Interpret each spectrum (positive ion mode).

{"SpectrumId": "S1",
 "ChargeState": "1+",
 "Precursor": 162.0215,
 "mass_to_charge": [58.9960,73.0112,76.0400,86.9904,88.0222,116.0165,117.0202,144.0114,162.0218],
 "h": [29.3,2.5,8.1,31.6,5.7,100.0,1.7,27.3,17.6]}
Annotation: Composition C5H8NO3S+; not identified further. Class: Carboxylic acids and derivatives. Estimated probability 1.00. Retention 101 s. Collision energy 30.

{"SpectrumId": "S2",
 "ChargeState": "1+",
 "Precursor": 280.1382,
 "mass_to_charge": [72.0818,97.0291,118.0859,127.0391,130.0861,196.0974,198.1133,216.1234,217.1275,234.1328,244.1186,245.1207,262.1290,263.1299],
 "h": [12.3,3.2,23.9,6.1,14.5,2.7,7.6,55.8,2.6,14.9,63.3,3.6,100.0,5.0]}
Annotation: Ion C11H22NO7+, likely [M+H]+ of C11H21NO7; structure open. Class: Carboxylic acids and derivatives. Estimated probability 1.00. Retention 104 s. Collision energy 30.
Chance of each structure for C11H21NO7 [M+H]+: 16% N-(1-Deoxy-1-fructosyl)valine, CC(C)C(NCC1(O)OC(CO)C(O)C1O)C(=O)O | 8% CC(C)C(NCC(=O)C(O)C(O)C(O)CO)C(=O)O | 7% N-(1-deoxy-fructopyranos-1-yl)-valine betaine, CC(C)C(NCC1(O)OCC(O)C(O)C1O)C(=O)O | 69% something else

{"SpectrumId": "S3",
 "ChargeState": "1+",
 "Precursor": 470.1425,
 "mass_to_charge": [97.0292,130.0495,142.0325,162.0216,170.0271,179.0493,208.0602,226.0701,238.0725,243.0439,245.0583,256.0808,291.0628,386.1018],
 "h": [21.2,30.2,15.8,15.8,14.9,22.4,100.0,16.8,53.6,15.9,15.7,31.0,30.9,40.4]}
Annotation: Ion C16H28N3O11S+, likely [M+H]+ of C16H27N3O11S; structure open. Class: Carboxylic acids and derivatives. Estimated probability 0.92. Retention 108 s. Collision energy 30.
Chance of each structure for C16H27N3O11S [M+H]+: 7% O=C(O)CNC(=O)C(CS)NC(=O)CCC(NCC(=O)C(O)C(O)C(O)CO)C(=O)O (in silico) | 6% O=CC(NC(CCC(=O)NC(CS)C(=O)NCC(=O)O)C(=O)O)C(O)C(O)C(O)CO (in silico) | 87% something else

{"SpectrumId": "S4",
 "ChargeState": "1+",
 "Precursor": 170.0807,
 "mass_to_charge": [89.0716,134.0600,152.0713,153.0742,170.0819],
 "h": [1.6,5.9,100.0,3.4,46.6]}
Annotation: Composition C8H12NO3+; not identified further. Class: Pyridines and derivatives. May be an in-source fragment. Estimated probability 1.00. Retention 112 s. Collision energy 30.

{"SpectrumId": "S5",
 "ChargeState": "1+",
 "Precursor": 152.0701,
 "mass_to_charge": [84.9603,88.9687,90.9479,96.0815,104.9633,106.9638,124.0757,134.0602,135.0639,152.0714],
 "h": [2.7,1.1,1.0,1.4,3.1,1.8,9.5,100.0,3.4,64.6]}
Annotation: Fragments: 134.0602 C8H8NO+, 124.0757 C7H10NO+. Composition C8H10NO2+; not identified further. Estimated probability 1.00. Retention 113 s. Collision energy 30.

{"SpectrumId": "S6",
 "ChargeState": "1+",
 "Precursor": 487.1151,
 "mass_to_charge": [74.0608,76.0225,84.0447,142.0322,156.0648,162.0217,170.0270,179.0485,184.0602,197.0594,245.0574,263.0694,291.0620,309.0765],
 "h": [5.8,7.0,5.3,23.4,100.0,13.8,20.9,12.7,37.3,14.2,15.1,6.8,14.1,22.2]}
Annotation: Ion C15H27N4O10S2+, likely [M+H]+ of C15H26N4O10S2; structure open. Class: Carboxylic acids and derivatives. Estimated probability 0.99. Retention 121 s. Collision energy 30.
Chance of each structure for C15H26N4O10S2 [M+H]+: 19% CC(NC(CCC(=O)NC(CS)C(=O)NCC(=O)O)C(=O)O)C(=O)NCCS(=O)(=O)O (in silico) | 81% something else

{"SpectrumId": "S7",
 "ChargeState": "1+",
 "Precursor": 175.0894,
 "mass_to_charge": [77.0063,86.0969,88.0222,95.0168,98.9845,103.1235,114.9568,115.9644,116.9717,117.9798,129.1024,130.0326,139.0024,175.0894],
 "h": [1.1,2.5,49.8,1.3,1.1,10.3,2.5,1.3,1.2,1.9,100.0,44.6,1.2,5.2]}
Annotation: Main product ions: 129.1024 C6H13N2O+, 88.0222 C3H6NS+. Composition C7H15N2OS+; not identified further. Estimated probability 0.92. Retention 121 s. Collision energy 30.
Chance of each structure for C7H14N2OS [M+H]+: 6% N,N-dimethylmorpholine-4-carbothioamide, CN(C)C(=S)N1CCOCC1 | 4% S-(2-aminoethyl) pyrrolidine-2-carbothioate, NCCSC(=O)C1CCCN1 | 90% something else

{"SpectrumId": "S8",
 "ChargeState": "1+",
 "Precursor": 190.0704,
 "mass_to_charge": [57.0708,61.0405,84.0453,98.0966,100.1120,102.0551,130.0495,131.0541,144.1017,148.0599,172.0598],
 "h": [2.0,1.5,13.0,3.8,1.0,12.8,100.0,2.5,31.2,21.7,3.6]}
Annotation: Composition C7H12NO5+; not identified further. Class: Carboxylic acids and derivatives. May be an in-source fragment. Estimated probability 1.00. Retention 121 s. Collision energy 30.

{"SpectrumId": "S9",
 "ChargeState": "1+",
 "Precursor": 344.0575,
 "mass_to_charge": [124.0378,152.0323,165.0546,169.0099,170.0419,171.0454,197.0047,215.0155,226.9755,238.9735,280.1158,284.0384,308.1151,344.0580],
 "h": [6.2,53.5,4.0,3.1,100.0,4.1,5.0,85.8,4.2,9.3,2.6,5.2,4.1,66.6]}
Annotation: Ion C11H15NNaO10+, likely [M+Na]+ of C11H15NO10; structure open. Class: Carboxylic acids and derivatives. Estimated probability 0.97. Retention 127 s. Collision energy 30.
Chance of each structure for C11H15NO10 [M+Na]+: 16% O=C(O)CCC(NC(=O)CC(O)(CC(=O)O)C(=O)O)C(=O)O | 5% O=C(O)CCC(NC(=O)C(O)(CC(=O)O)CC(=O)O)C(=O)O | 5% NC(CCC(=O)OC(CC(=O)O)(CC(=O)O)C(=O)O)C(=O)O | 4% NC(CCC(=O)O)C(=O)OC(CC(=O)O)(CC(=O)O)C(=O)O | 70% something else

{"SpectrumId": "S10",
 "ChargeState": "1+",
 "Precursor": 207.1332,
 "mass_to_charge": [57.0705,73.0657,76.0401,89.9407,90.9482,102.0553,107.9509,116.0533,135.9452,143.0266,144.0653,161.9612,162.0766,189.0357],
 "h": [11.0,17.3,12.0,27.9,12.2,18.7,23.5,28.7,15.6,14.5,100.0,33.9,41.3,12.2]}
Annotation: Ion C8H19N2O4+, likely [M+NH4]+ of C8H15NO4; structure open. Class: Carboxylic acids and derivatives. Estimated probability 0.92. Retention 129 s. Collision energy 30.

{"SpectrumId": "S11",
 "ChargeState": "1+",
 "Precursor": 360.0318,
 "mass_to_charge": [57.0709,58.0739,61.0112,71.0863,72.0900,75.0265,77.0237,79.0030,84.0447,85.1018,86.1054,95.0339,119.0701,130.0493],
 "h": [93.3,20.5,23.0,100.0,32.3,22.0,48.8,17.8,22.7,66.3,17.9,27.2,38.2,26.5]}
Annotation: Ion C11H15KNO10+, likely [M+K]+ of C11H15NO10; structure open. Class: Carboxylic acids and derivatives. Another ion of the same compound would help confirm this. Estimated probability 0.92. Retention 130 s. Collision energy 30.

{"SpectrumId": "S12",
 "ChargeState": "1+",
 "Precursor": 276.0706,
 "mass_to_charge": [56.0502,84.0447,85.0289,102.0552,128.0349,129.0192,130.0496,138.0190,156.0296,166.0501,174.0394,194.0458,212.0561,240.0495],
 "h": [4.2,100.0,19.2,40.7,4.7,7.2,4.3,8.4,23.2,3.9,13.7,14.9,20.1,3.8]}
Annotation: Fragments: 212.0561 C9H10NO5+, 156.0296 C6H6NO4+, 102.0552 C4H8NO2+, 84.0447 C4H6NO+. Composition C10H14NO8+; not identified further. Class: Carboxylic acids and derivatives. Estimated probability 1.00. Retention 130 s. Collision energy 30.

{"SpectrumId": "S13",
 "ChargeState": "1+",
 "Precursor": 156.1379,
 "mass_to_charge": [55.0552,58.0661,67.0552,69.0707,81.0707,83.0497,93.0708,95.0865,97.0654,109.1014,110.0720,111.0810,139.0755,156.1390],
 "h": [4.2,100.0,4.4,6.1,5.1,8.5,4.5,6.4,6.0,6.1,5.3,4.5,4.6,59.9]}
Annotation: Assigned ions: 95.0865 C7H11+, 83.0497 C5H7O+, 69.0707 C5H9+, 58.0661 C3H8N+. Composition C9H18NO+; not identified further. Estimated probability 1.00. Retention 139 s. Collision energy 30.
Chance of each structure for C9H17NO [M+H]+: 36% Triacetonamine, CC1(C)CC(=O)CC(C)(C)N1 | 64% something else

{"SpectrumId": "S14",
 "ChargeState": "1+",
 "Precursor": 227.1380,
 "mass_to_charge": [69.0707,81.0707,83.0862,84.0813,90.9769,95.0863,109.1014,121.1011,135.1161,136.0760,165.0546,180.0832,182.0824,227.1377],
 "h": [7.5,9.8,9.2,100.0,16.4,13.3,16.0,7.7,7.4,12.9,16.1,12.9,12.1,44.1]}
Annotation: Ion C11H19N2O3+, likely [M+H]+ of C11H18N2O3; structure open. Class: Carboxylic acids and derivatives. Estimated probability 0.94. Retention 140 s. Collision energy 30.

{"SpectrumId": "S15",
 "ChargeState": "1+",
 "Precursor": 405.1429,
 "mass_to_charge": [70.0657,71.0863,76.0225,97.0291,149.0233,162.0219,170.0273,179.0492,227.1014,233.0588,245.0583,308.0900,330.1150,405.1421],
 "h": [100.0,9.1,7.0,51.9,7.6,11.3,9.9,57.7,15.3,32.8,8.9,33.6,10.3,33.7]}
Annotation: Assigned ions: 170.0273 C7H8NO2S+, 149.0233 C8H5O3+, 97.0291 C5H5O2+, 76.0225 C2H6NS+, 71.0863 C5H11+, 70.0657 C4H8N+. Ion C15H25N4O7S+, likely [M+H]+ of C15H24N4O7S; structure open. Class: Carboxylic acids and derivatives. Estimated probability 0.97. Retention 141 s. Collision energy 30.
Chance of each structure for C15H24N4O7S [M+H]+: 22% O=C(O)CNC(=O)C(CS)NC(=O)CCC(NC(=O)C1CCCN1)C(=O)O (in silico) | 78% something else

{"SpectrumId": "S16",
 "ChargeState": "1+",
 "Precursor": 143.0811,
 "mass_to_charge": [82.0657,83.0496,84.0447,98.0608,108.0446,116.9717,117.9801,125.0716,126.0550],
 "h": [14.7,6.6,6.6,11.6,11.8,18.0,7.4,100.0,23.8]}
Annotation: Ion C6H11N2O2+, likely [M+H]+ of C6H10N2O2; structure open. Estimated probability 0.85. Retention 146 s. Collision energy 30.

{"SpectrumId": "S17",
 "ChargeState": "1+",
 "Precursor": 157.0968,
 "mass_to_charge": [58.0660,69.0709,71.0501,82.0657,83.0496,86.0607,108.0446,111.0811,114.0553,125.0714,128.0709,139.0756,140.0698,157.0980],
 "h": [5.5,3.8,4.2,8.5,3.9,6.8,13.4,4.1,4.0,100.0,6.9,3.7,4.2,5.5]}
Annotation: Ion C7H13N2O2+, likely [M+H]+ of C7H12N2O2; structure open. Estimated probability 0.85. Retention 150 s. Collision energy 30.

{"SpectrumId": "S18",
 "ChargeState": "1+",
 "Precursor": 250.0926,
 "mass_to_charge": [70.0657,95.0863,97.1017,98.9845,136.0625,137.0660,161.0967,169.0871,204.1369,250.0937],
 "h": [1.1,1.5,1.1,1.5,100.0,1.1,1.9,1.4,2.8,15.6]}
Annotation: Composition C10H12N5O3+; not identified further. Estimated probability 1.00. Retention 235 s. Collision energy 30.
Chance of each structure: 30% Adenosine, Nc1ncnc2c1ncn2C1OC(CO)C(O)C1O as [M+H-H2O]+ | 7% Nc1ncnc2c1ncn2C1OC(CO)=CC1O as [M+H]+ | 5% 5-(6-aminopurin-9-yl)-3-hydroxyoxolane-2-carbaldehyde, Nc1ncnc2c1ncn2C1CC(O)C(C=O)O1 as [M+H]+ | 58% something else

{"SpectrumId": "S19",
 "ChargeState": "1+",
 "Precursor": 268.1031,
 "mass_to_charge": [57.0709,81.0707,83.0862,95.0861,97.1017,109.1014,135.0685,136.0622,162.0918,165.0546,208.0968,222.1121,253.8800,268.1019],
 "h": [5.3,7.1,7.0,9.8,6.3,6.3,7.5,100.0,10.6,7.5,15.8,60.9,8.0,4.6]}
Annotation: Best ion formula, uncertain: C10H14N5O4+. Estimated probability 0.86. Retention 246 s. Collision energy 30.
Chance of each structure for C10H13N5O4 [M+H]+: 10% Adenosine, Nc1ncnc2c1ncn2C1OC(CO)C(O)C1O | 7% 2-(hydroxymethyl)-5-(2-imino-1H-purin-9-yl)oxolane-3,4-diol, N=c1nc2c(c[nH]1)ncn2C1OC(CO)C(O)C1O | 83% something else

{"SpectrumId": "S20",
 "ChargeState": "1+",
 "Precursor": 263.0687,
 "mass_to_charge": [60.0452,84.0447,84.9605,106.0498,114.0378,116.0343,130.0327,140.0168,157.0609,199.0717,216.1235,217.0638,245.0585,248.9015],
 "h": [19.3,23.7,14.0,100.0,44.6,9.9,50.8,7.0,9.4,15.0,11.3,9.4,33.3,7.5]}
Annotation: Ion C9H15N2O5S+, likely [M+H]+ of C9H14N2O5S; structure open. Class: Carboxylic acids and derivatives. Estimated probability 0.77. Retention 261 s. Collision energy 30.

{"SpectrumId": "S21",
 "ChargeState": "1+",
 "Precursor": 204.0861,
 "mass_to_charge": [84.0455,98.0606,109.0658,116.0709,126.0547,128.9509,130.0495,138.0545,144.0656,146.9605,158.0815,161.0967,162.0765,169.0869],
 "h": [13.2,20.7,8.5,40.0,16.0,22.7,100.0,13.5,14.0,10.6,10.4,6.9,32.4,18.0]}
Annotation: Assigned ions: 162.0765 C6H12NO4+, 144.0656 C6H10NO3+, 130.0495 C5H8NO3+, 126.0547 C6H8NO2+, 116.0709 C5H10NO2+, 98.0606 C5H8NO+. Ion C8H14NO5+, likely [M+H]+ of C8H13NO5; structure open. Class: Carboxylic acids and derivatives. Estimated probability 0.95. Retention 265 s. Collision energy 30.

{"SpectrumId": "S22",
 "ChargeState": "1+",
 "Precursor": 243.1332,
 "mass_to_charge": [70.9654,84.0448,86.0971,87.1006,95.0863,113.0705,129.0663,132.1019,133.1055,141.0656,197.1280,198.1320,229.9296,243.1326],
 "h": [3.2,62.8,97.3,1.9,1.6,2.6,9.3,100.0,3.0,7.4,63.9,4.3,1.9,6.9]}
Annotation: Ion C11H19N2O4+, likely [M+H]+ of C11H18N2O4; structure open. Class: Carboxylic acids and derivatives. Estimated probability 0.90. Retention 279 s. Collision energy 30.
Chance of each structure for C11H18N2O4 [M+H]+: 13% Pyroglutamylleucine, CC(C)CC(NC(=O)C1CCC(=O)N1)C(=O)O | 3% CC(C)CC1NC(=O)C(CCC(=O)O)NC1=O | 84% something else

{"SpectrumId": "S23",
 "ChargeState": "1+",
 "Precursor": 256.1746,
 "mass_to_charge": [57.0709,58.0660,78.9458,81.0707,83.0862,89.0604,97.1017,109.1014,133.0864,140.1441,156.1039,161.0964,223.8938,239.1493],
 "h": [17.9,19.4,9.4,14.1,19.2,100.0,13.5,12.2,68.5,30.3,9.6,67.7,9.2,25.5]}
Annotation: Fragments: 239.1493 C10H23O6+, 133.0864 C6H13O3+, 89.0604 C4H9O2+, 83.0862 C6H11+. Composition C10H26NO6+; not identified further. Class: Organooxygen compounds. Estimated probability 1.00. Retention 306 s. Collision energy 30.

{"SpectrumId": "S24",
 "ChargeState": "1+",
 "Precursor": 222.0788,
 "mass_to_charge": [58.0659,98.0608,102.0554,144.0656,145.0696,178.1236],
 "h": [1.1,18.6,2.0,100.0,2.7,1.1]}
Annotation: Peaks explained: 144.0656 C6H10NO3+, 98.0608 C5H8NO+. Composition C8H16NO4S+; not identified further. Class: Carboxylic acids and derivatives. Estimated probability 0.97. Retention 320 s. Collision energy 30.

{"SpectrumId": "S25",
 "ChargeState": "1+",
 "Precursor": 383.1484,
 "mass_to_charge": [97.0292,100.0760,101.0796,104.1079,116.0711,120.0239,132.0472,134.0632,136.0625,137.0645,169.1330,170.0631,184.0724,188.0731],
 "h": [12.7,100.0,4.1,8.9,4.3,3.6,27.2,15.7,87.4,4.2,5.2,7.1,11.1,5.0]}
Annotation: Assigned ions: 184.0724 C7H10N3O3+, 136.0625 C5H6N5+, 134.0632 C5H12NOS+, 104.1079 C5H14NO+, 100.0760 C5H10NO+, 97.0292 C5H5O2+. Ion C15H23N6O4S+, likely [M+H]+ of C15H22N6O4S; structure open. Class: 5'-deoxyribonucleosides. Estimated probability 0.99. Retention 328 s. Collision energy 30.
Chance of each structure for C15H22N6O4S [M+H]+: 22% CC(=O)NCCCSCC1OC(n2cnc3c(N)ncnc32)C(O)C1O (in silico) | 78% something else

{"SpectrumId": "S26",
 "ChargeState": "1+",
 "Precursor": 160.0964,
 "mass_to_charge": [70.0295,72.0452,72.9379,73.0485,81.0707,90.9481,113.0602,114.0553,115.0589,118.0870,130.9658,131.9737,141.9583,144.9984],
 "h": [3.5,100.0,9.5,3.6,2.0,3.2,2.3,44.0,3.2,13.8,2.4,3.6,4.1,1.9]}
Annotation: Ion C7H14NO3+, likely [M+H]+ of C7H13NO3; structure open. Estimated probability 0.96. Retention 335 s. Collision energy 30.

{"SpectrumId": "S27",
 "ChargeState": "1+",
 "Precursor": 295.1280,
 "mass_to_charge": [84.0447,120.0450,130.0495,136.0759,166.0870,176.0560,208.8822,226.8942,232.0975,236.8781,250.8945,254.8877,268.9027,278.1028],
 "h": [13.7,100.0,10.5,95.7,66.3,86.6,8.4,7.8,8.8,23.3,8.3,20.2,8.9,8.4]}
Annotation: Ion C14H19N2O5+, likely [M+H]+ of C14H18N2O5; structure open. Class: Carboxylic acids and derivatives. Estimated probability 1.00. Retention 376 s. Collision energy 30.
Chance of each structure for C14H18N2O5 [M+H]+: 36% Glutamylphenylalanine, NC(CCC(=O)NC(Cc1ccccc1)C(=O)O)C(=O)O | 64% something else

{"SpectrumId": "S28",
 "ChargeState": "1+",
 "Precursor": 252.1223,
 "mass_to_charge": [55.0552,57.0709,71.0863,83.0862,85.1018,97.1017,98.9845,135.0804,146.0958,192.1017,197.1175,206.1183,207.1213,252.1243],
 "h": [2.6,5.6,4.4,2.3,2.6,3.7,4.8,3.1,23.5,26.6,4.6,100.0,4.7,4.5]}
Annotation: Ion C13H18NO4+, likely [M+H]+ of C13H17NO4; structure open. Class: Carboxylic acids and derivatives. Estimated probability 0.97. Retention 393 s. Collision energy 30.
Chance of each structure for C13H17NO4 [M+H]+: 10% COC(=O)C(C)NC(Cc1ccccc1)C(=O)O (in silico) | 8% 1-methyl hydrogen 3-phenyl-2(s),2'(s)-iminodipropionate, COC(=O)C(Cc1ccccc1)NC(C)C(=O)O | 4% CC(CC(=O)O)NC(Cc1ccccc1)C(=O)O (in silico) | 78% something else

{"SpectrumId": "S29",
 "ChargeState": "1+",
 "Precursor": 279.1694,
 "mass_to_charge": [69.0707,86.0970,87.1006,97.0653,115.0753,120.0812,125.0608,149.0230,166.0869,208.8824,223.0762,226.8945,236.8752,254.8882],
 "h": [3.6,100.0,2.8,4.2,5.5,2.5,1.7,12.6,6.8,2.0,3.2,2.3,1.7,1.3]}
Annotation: Ion C15H23N2O3+, likely [M+H]+ of C15H22N2O3; structure open. Class: Carboxylic acids and derivatives. Estimated probability 0.98. Retention 458 s. Collision energy 30.
Chance of each structure for C15H22N2O3 [M+H]+: 17% H-Ile-Phe, CCC(C)C(N)C(=O)NC(Cc1ccccc1)C(=O)O | 6% H-Leu-Phe-OH, CC(C)CC(N)C(=O)NC(Cc1ccccc1)C(=O)O | 77% something else

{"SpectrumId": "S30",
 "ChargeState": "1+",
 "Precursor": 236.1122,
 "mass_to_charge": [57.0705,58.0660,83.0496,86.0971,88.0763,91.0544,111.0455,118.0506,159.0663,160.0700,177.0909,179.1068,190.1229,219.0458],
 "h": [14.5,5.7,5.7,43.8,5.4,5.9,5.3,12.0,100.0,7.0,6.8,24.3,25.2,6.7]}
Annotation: Composition C9H18NO6+; not identified further. Estimated probability 0.95. Retention 489 s. Collision energy 30.

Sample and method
Source: Homo sapiens
Instrument: Agilent 6545 QTOF
This injection: genotype: control (empty vector); extract: 80% methanol; strain: MDA-MB-231; material: breast cancer cells; chromatography: Reversed phase; Agilent InfityLab Poroshell 120 SB-C18 (100 x 2.1mm, 2.7um)
Dataset: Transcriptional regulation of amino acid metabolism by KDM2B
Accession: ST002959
